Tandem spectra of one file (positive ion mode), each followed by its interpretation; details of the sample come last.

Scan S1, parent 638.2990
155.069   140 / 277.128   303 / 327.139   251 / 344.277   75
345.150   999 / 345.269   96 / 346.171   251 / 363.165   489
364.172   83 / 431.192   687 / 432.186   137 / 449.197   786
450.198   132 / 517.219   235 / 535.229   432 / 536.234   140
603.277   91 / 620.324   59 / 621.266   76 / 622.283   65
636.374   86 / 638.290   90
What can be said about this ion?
The ion is C28H48NO15+. Likely class: Carboxylic acids and derivatives. Confidence 0.99. Observed at 16.9 min.
Peak assignments: 155.069: C8H11O3+; 277.128: C12H21O7+; 344.277: C19H38NO4+; 346.171: C12H28NO10+; 363.165: C16H27O9+; 431.192: C20H31O10+; 432.186: C19H30NO10+; 449.197: C20H33O11+; 621.266: C28H45O15+ (NH3 lost)

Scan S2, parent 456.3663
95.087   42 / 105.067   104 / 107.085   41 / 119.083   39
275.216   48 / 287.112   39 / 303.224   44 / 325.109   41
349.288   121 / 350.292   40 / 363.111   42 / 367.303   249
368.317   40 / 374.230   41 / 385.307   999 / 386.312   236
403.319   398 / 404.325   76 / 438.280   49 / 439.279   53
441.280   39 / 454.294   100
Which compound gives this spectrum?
The ion is C26H50NO5+. Likely class: Steroids and steroid derivatives. Confidence 0.99. Observed at 16.0 min.
Peak assignments: 95.087: C7H11+; 107.085: C8H11+; 385.307: C26H41O2+ (H9NO3 lost); 403.319: C26H43O3+ (2 H2O + NH3 lost)

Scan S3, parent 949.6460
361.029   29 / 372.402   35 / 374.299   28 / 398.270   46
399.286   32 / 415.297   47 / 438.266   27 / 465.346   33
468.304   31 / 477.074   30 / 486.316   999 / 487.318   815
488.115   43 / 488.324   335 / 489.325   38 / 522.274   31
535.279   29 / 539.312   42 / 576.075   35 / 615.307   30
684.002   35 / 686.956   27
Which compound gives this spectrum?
The ion is C54H90N2NaO10+. Confidence 0.93. Observed at 18.3 min.

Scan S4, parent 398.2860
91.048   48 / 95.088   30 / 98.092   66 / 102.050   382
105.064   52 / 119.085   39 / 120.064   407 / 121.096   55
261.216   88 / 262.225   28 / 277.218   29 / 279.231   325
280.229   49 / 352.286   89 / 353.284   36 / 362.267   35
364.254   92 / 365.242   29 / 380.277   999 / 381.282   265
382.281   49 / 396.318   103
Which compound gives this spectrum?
Ion C22H40NO5+, likely [M+H]+ of C22H39NO5; structure open. Confidence 0.92. Observed at 16.7 min.
Peak assignments: 120.064: C4H10NO3+; 279.231: C18H31O2+; 280.229: C17H30NO2+; 352.286: C21H38NO3+ (CH2O2 lost); 380.277: C22H38NO4+ (H2O lost)

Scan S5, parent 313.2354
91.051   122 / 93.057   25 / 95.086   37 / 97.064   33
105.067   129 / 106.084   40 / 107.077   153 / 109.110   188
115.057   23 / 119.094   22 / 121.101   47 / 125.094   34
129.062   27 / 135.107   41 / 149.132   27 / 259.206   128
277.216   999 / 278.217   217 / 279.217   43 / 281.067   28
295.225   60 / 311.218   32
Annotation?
Ion C18H33O4+, likely [M+H]+ of C18H32O4; structure open. Confidence 0.91. Observed at 17.8 min.
Peak assignments: 121.101: C9H13+; 259.206: C18H27O+ (3 H2O lost); 277.216: C18H29O2+ (2 H2O lost); 295.225: C18H31O3+ (H2O lost)

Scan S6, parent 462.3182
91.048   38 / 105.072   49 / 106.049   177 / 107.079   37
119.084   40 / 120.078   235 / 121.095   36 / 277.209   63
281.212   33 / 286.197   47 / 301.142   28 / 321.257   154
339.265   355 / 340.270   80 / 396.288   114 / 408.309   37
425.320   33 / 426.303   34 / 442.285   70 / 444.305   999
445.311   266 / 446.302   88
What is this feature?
The ion is C27H44NO5+. Likely class: Steroids and steroid derivatives. Confidence 0.92. Observed at 15.8 min.
Peak assignments: 106.049: C3H8NO3+; 119.084: C9H11+; 286.197: C15H28NO4+; 321.257: C24H33+; 339.265: C24H35O+; 396.288: C26H38NO2+ (CH6O3 lost); 444.305: C27H42NO4+ (H2O lost)

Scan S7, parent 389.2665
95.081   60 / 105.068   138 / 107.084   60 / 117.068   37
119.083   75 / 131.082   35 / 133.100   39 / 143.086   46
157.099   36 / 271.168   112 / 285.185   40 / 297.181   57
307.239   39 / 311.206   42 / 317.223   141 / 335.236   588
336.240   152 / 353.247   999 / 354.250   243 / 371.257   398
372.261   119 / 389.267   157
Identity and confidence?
The ion is C24H37O4+. Likely class: Steroids and steroid derivatives. Possibly formed in the source. Confidence 1.00. Observed at 15.1 min.
Peak assignments: 105.068: C8H9+; 107.084: C8H11+; 143.086: C11H11+; 271.168: C18H23O2+; 285.185: C19H25O2+; 317.223: C24H29+ (H8O4 lost); 335.236: C24H31O+ (3 H2O lost); 353.247: C24H33O2+ (2 H2O lost); 371.257: C24H35O3+ (H2O lost); 389.267: C24H37O4+ (precursor)

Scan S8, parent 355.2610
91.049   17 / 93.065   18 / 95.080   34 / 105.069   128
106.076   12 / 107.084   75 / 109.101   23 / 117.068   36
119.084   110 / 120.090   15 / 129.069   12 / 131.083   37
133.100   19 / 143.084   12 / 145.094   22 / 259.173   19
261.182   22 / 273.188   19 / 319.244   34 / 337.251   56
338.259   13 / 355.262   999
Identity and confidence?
Best ion formula, uncertain: C24H35O2+. Confidence 0.61. Observed at 16.5 min.
Peak assignments: 105.069: C8H9+; 107.084: C8H11+; 109.101: C8H13+; 117.068: C9H9+; 119.084: C9H11+; 129.069: C10H9+; 133.100: C10H13+; 143.084: C11H11+; 261.182: C17H25O2+ (C7H10 lost); 319.244: C24H31+ (2 H2O lost); 337.251: C24H33O+ (H2O lost); 355.262: C24H35O2+ (precursor)

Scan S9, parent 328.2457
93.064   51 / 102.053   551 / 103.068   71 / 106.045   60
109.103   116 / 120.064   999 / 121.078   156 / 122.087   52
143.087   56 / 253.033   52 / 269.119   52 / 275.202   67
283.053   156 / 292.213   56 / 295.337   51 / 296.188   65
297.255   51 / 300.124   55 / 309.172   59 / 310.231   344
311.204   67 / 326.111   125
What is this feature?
Ion C18H34NO4+, likely [M+H]+ of C18H33NO4; structure open. Likely class: Carboxylic acids and derivatives. Confidence 0.92. Observed at 15.2 min.
Peak assignments: 102.053: C4H8NO2+; 120.064: C4H10NO3+; 275.202: C18H27O2+ (2 H2O + NH3 lost)

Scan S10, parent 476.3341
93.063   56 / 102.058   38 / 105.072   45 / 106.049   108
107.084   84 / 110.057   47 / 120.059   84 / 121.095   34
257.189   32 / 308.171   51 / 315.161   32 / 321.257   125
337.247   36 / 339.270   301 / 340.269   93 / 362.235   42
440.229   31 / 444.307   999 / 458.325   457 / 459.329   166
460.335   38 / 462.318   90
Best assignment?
The ion is C28H46NO5+. Another ion of the same compound would help confirm this. Confidence 0.95. Observed at 16.5 min.
Peak assignments: 106.049: C3H8NO3+; 107.084: C8H11+; 339.270: C24H35O+; 444.307: C27H42NO4+ (CH4O lost); 458.325: C28H44NO4+ (H2O lost); 462.318: C27H44NO5+ (CH2 lost)

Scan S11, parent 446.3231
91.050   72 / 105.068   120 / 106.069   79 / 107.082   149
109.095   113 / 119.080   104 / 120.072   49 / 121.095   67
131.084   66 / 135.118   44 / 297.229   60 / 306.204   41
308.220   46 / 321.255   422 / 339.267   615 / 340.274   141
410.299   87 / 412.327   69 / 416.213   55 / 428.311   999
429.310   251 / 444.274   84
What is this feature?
The ion is C27H44NO4+. Likely class: Steroids and steroid derivatives. Confidence 0.99. Observed at 18.9 min.
Peak assignments: 105.068: C8H9+; 131.084: C10H11+; 135.118: C10H15+; 306.204: C18H28NO3+; 308.220: C18H30NO3+; 321.255: C24H33+; 339.267: C24H35O+; 410.299: C27H40NO2+ (2 H2O lost); 428.311: C27H42NO3+ (H2O lost)

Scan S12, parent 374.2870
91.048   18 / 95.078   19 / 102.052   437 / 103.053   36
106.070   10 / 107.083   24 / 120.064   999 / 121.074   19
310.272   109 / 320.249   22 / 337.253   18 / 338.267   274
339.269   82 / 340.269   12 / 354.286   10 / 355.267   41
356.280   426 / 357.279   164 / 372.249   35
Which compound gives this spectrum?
Ion C20H40NO5+, likely [M+H]+ of C20H39NO5; structure open. Likely class: Carboxylic acids and derivatives. Confidence 0.97. Observed at 17.6 min.
Peak assignments: 120.064: C4H10NO3+; 310.272: C19H36NO2+ (CH2O2 + H2O lost); 338.267: C20H36NO3+ (2 H2O lost); 356.280: C20H38NO4+ (H2O lost)

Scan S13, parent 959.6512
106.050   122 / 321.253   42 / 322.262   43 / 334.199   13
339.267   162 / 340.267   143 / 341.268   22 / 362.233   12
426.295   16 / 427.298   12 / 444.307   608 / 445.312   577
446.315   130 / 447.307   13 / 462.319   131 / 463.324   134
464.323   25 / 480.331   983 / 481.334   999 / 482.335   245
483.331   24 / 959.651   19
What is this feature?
The ion is C54H91N2O12+. Likely class: Steroids and steroid derivatives. Confidence 0.92. Observed at 16.4 min.
Peak assignments: 106.050: C3H8NO3+; 339.267: C24H35O+; 444.307: C27H42NO4+; 480.331: C27H46NO6+; 959.651: C54H91N2O12+ (precursor)

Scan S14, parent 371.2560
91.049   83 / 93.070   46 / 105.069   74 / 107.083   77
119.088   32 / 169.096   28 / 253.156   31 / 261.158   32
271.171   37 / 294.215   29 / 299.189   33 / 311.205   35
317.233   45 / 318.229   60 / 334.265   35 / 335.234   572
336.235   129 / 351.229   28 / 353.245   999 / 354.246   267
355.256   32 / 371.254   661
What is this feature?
The ion is C24H35O3+. Likely class: Steroids and steroid derivatives. Possibly formed in the source. Confidence 0.99. Observed at 15.1 min.
Peak assignments: 93.070: C7H9+; 105.069: C8H9+; 107.083: C8H11+; 335.234: C24H31O+ (2 H2O lost); 353.245: C24H33O2+ (H2O lost); 371.254: C24H35O3+ (precursor)

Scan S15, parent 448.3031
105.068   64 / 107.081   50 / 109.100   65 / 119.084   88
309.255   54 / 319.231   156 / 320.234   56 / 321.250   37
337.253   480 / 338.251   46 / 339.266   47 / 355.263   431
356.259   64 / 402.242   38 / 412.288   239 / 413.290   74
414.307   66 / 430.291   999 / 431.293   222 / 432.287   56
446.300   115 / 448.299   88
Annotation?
The ion is C26H42NO5+. Likely class: Steroids and steroid derivatives. Confidence 1.00. Observed at 15.5 min.
Peak assignments: 105.068: C8H9+; 109.100: C8H13+; 119.084: C9H11+; 309.255: C23H33+; 337.253: C24H33O+; 339.266: C24H35O+; 355.263: C24H35O2+ (C2H7NO3 lost); 356.259: C23H34NO2+ (C3H8O3 lost); 430.291: C26H40NO4+ (H2O lost); 448.299: C26H42NO5+ (precursor)

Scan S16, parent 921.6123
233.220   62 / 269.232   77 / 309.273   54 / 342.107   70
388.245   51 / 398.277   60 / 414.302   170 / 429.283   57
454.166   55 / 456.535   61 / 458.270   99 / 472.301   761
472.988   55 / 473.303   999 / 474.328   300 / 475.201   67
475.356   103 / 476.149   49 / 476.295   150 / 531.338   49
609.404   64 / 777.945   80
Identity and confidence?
The ion is C52H86N2NaO10+. Another ion of the same compound would help confirm this. Confidence 0.98. Observed at 17.3 min.
Peak assignments: 233.220: C12H29N2O2+; 309.273: C18H38NaO2+

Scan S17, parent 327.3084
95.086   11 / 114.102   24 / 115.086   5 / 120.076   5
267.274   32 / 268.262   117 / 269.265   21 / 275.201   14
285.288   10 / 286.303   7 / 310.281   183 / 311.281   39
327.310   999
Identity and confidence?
Ion C18H39N4O+, likely [M+H]+ of C18H38N4O; structure open. Confidence 0.97. Observed at 16.2 min.
Ranked candidates for C18H38N4O [M+H]+: 0.09 5-(diaminomethylideneamino)-N-dodecylpentanamide, CCCCCCCCCCCCNC(=O)CCCCN=C(N)N; 0.06 N-[4-(diaminomethylideneamino)butyl]tridecanamide, CCCCCCCCCCCCC(=O)NCCCCNC(=N)N (in silico); 0.85 not listed
Peak assignments: 95.086: C7H11+; 114.102: C5H12N3+; 268.262: C17H34NO+ (CH5N3 lost); 285.288: C17H37N2O+ (CH2N2 lost); 310.281: C18H36N3O+ (NH3 lost); 327.310: C18H39N4O+ (precursor)

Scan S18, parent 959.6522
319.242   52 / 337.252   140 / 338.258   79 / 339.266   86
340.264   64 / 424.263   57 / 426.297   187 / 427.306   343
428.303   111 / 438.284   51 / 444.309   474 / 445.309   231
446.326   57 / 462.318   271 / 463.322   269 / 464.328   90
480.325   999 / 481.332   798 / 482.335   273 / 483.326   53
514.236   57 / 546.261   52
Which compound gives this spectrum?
The ion is C54H91N2O12+. Likely class: Steroids and steroid derivatives. Confidence 0.92. Observed at 15.8 min.
Ranked candidates for C27H45NO6 [2M+H]+: 0.30 Ser-CDCA, CC(CCC(=O)NC(CO)C(=O)O)C1CCC2C3C(O)CC4CC(O)CCC4(C)C3CCC12C; 0.08 Ser-HDCA, CC(CCC(=O)NC(CO)C(=O)O)C1CCC2C3CC(O)C4CC(O)CCC4(C)C3CCC12C (in silico); 0.04 Ser-DCA, CC(CCC(=O)NC(CO)C(=O)O)C1CCC2C3CCC4CC(O)CCC4(C)C3CC(O)C12C; 0.58 not listed
Peak assignments: 319.242: C24H31+; 337.252: C24H33O+; 340.264: C23H34NO+; 426.297: C27H40NO3+; 438.284: C24H40NO6+; 444.309: C27H42NO4+; 446.326: C27H44NO4+; 546.261: C29H40NO9+

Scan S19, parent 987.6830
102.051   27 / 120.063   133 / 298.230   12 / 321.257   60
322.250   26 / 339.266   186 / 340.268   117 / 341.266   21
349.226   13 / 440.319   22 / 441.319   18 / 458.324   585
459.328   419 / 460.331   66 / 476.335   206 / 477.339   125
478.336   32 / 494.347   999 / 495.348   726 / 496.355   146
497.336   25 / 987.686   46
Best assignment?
The ion is C56H95N2O12+. Likely class: Steroids and steroid derivatives. Confidence 0.96. Observed at 17.0 min.
Peak assignments: 321.257: C24H33+; 458.324: C28H44NO4+; 476.335: C28H46NO5+; 494.347: C28H48NO6+; 987.686: C56H95N2O12+ (precursor)

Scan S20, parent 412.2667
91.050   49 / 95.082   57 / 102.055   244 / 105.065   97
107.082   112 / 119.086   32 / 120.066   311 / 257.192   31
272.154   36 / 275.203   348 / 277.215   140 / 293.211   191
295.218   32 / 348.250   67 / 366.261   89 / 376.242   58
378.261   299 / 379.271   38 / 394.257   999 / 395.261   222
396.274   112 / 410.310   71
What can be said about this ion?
The ion is C22H38NO6+. Confidence 0.96. Observed at 15.2 min.
Peak assignments: 102.055: C4H8NO2+; 120.066: C4H10NO3+; 277.215: C18H29O2+; 293.211: C18H29O3+; 348.250: C21H34NO3+ (CH2O2 + H2O lost); 366.261: C21H36NO4+ (CH2O2 lost); 394.257: C22H36NO5+ (H2O lost)

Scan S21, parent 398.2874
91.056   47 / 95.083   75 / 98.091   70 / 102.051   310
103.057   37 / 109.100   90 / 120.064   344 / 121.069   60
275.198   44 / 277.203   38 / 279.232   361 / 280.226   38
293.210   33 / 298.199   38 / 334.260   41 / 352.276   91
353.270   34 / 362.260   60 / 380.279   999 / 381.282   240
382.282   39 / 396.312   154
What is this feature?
Ion C22H40NO5+, likely [M+H]+ of C22H39NO5; structure open. Confidence 0.91. Observed at 15.8 min.
Peak assignments: 109.100: C8H13+; 120.064: C4H10NO3+; 279.232: C18H31O2+; 334.260: C17H36NO5+ (C5H4 lost); 380.279: C22H38NO4+ (H2O lost)

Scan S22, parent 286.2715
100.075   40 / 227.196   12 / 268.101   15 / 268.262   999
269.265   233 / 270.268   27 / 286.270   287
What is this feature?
Ion C17H36NO2+, likely [M+H]+ of C17H35NO2; structure open. Confidence 0.91. Observed at 16.8 min.
Peak assignments: 268.262: C17H34NO+ (H2O lost); 286.270: C17H36NO2+ (precursor)

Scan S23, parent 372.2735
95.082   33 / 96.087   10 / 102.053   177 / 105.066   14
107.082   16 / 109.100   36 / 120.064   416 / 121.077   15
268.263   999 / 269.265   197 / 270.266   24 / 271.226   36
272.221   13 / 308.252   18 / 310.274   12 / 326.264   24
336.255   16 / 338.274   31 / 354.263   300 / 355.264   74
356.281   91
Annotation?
Ion C20H38NO5+, likely [M+H]+ of C20H37NO5; structure open. Confidence 0.97. Observed at 18.7 min.
Peak assignments: 120.064: C4H10NO3+; 268.263: C17H34NO+; 354.263: C20H36NO4+ (H2O lost)

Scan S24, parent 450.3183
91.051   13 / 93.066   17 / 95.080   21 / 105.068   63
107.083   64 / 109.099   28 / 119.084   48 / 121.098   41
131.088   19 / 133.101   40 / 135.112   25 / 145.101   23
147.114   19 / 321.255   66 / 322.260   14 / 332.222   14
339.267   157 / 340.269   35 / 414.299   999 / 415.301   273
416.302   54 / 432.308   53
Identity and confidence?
Putatively glycodeoxycholic acid (C26H43NO5, [M+H]+): CC(CCC(=O)NCC(=O)O)C1CCC2C3CCC4CC(O)CCC4(C)C3CC(O)C12C The spectrum does not separate it from Glycohyodeoxycholic acid (CC(CCC(=O)NCC(=O)O)C1CCC2C3CC(O)C4CC(O)CCC4(C)C3CCC12C). Compound class: Lipids and lipid-like molecules / Steroids and steroid derivatives. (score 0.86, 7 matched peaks). Observed at 16.8 min.
Peak assignments: 321.255: C24H33+; 339.267: C24H35O+; 414.299: C26H40NO3+ (2 H2O lost); 432.308: C26H42NO4+ (H2O lost)

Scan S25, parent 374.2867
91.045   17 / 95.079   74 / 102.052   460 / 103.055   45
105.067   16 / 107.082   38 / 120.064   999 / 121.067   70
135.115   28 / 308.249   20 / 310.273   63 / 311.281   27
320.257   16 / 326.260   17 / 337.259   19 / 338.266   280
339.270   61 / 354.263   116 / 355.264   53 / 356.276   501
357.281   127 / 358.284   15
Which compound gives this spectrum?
Ion C20H40NO5+, likely [M+H]+ of C20H39NO5; structure open. Likely class: Carboxylic acids and derivatives. Confidence 0.95. Observed at 19.1 min.
Peak assignments: 120.064: C4H10NO3+; 310.273: C19H36NO2+ (CH2O2 + H2O lost); 338.266: C20H36NO3+ (2 H2O lost); 356.276: C20H38NO4+ (H2O lost)

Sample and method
Sample origin: Bacillus axarquiensis
Instrument: micrOTOF-Q II
Sample metadata: method: C18 reverse phase, ESI positive, micrOTOF-Q II; medium: A1 liquid medium; material: bacterial culture extract; insecticidal activity class: C; extract: ethyl acetate
Study: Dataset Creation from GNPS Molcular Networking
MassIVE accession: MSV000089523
